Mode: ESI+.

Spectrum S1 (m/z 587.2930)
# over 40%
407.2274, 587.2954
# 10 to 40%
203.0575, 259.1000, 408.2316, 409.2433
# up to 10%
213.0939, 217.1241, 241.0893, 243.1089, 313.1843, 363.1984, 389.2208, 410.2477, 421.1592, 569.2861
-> Ion C28H37F2N8O4+; neutral C28H36F2N8O4, RDBE 14; structure open. RT = 1.2 min.
Peaks: 203.0575 C9H7N4O2+ | 569.2861 C28H35F2N8O3+ (loss of H2O) | 587.2954 C28H37F2N8O4+ (precursor)

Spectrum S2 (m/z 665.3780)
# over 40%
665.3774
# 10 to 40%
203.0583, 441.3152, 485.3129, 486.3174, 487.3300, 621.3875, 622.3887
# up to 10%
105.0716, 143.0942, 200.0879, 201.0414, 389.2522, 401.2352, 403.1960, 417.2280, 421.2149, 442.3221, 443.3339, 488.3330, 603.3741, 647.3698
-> Level 4: C35H46F2N8O3 | [M+H]+. RT = 3.1 min.
Peaks: 105.0716 C5H10FO+ | 143.0942 C5H11N4O+ | 200.0879 C13H11FN+ | 201.0414 C9H5N4O2+ | 417.2280 C25H31F2O3+ | 421.2149 C18H26FN8O3+ | 621.3875 C34H47F2N8O+ (loss of CO2) | 647.3698 C35H45F2N8O2+ (loss of H2O) | 665.3774 C35H47F2N8O3+ (precursor)

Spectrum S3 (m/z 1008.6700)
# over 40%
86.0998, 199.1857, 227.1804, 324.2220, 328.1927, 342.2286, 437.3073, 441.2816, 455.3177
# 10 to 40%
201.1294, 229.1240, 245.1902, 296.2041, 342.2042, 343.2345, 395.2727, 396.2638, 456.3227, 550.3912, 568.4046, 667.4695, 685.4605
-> Level 4: C51H89N7O13 | [M+H]+. RT = 9.7 min.
Peaks: 201.1294 C14H17O+ | 227.1804 C17H23+ | 229.1240 C15H17O2+ | 245.1902 C15H23N3+• | 296.2041 C20H26NO+ | 328.1927 C20H26NO3+ | 342.2042 C16H28N3O5+ | 395.2727 C25H35N2O2+ | 685.4605 C38H61N4O7+

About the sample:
Source: Bacillus velezensis and Gaeumannomyces graminis
Mass spectrometer: Xevo G2 Q-Tof
Preparation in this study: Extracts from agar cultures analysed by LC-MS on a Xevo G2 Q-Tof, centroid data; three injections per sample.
Run details: treatment: co-culture with G. graminis; setting: interaction zone
Data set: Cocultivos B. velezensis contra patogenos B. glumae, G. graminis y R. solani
Keywords: coculture
